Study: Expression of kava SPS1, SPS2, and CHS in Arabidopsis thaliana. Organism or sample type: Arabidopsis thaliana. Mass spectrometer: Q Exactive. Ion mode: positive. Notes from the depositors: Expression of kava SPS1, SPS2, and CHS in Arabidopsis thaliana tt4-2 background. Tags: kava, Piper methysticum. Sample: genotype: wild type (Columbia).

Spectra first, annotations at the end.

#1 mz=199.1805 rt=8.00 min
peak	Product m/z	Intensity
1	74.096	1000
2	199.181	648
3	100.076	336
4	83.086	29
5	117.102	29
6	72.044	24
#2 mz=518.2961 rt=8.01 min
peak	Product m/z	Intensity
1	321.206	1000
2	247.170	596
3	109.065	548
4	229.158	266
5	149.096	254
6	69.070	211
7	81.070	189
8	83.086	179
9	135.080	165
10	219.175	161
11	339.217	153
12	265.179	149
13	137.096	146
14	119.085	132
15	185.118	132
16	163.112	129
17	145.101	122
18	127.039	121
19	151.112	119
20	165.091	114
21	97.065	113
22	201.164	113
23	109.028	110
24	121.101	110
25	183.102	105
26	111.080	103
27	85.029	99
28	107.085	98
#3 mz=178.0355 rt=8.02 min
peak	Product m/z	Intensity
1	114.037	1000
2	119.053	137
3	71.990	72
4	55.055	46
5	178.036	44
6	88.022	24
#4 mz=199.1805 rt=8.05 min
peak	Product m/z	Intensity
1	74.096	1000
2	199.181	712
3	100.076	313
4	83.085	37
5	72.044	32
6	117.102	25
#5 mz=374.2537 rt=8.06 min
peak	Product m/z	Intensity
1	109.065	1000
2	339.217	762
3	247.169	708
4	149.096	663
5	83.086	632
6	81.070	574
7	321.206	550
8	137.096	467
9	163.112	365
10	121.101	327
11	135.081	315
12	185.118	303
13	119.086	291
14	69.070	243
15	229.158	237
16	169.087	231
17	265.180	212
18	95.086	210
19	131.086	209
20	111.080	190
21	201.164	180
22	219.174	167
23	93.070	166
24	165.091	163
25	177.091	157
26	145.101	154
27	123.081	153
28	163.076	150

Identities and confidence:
1 (199.1805): C11H23N2O+; most likely C11H22N2O as [M+H]+. No structure assigned.
Structure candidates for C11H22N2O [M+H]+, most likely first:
- 3-cyclohexyl-1,1-diethylurea, CCN(CC)C(=O)NC1CCCCC1 20%
- something else 80%
Annotated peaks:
- m/z 199.181 C11H23N2O+ precursor
- m/z 100.076 C5H10NO+
- m/z 74.096 C4H12N+
2 (518.2961): C25H44NO10+; most likely C25H40O10 as [M+NH4]+. No structure assigned.
Annotated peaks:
- m/z 339.217 C19H31O5+
- m/z 321.206 C19H29O4+
- m/z 247.170 C16H23O2+
- m/z 229.158 C16H21O+
- m/z 219.175 C15H23O+
- m/z 201.164 C15H21+
- m/z 185.118 C10H17O3+
- m/z 183.102 C10H15O3+
- m/z 165.091 C10H13O2+
- m/z 163.112 C11H15O+
- m/z 151.112 C10H15O+
- m/z 149.096 C10H13O+
- m/z 145.101 C11H13+
- m/z 137.096 C9H13O+
- m/z 135.080 C9H11O+
- m/z 127.039 C6H7O3+
- m/z 121.101 C9H13+
- m/z 119.085 C9H11+
- m/z 111.080 C7H11O+
- m/z 109.065 C7H9O+
- m/z 109.028 C6H5O2+
- m/z 107.085 C8H11+
- m/z 97.065 C6H9O+
- m/z 85.029 C4H5O2+
- m/z 83.086 C6H11+
- m/z 81.070 C6H9+
- m/z 69.070 C5H9+
3 (178.0355): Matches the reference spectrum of sulforaphane. Formula C6H11NOS2, ion [M+H]+, structure C(CCS(C)=O)CN=C=S.
Annotated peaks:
- m/z 178.036 C6H12NOS2+ precursor
- m/z 119.053 C5H11OS+ from *CCCCS(C)=O
- m/z 114.037 C5H8NS+ from *CCCCN=C=S
- m/z 71.990 C2H2NS+
- m/z 55.055 C4H7+
4 (199.1805): C11H23N2O+; most likely C11H22N2O as [M+H]+. No structure assigned.
Structure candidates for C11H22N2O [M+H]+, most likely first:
- 3-cyclohexyl-1,1-diethylurea, CCN(CC)C(=O)NC1CCCCC1 20%
- something else 80%
Annotated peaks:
- m/z 199.181 C11H23N2O+ precursor
- m/z 100.076 C5H10NO+
- m/z 74.096 C4H12N+
5 (374.2537): The ion is C19H36NO6+.
Annotated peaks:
- m/z 339.217 C19H31O5+
- m/z 321.206 C19H29O4+
- m/z 265.180 C16H25O3+
- m/z 247.169 C16H23O2+
- m/z 229.158 C16H21O+
- m/z 201.164 C15H21+
- m/z 185.118 C10H17O3+
- m/z 177.091 C11H13O2+
- m/z 169.087 C9H13O3+
- m/z 165.091 C10H13O2+
- m/z 163.112 C11H15O+
- m/z 163.076 C10H11O2+
- m/z 149.096 C10H13O+
- m/z 145.101 C11H13+
- m/z 137.096 C9H13O+
- m/z 135.081 C9H11O+
- m/z 131.086 C10H11+
- m/z 123.081 C8H11O+
- m/z 121.101 C9H13+
- m/z 119.086 C9H11+
- m/z 111.080 C7H11O+
- m/z 109.065 C7H9O+
- m/z 95.086 C7H11+
- m/z 93.070 C7H9+
- m/z 83.086 C6H11+
- m/z 81.070 C6H9+
- m/z 69.070 C5H9+
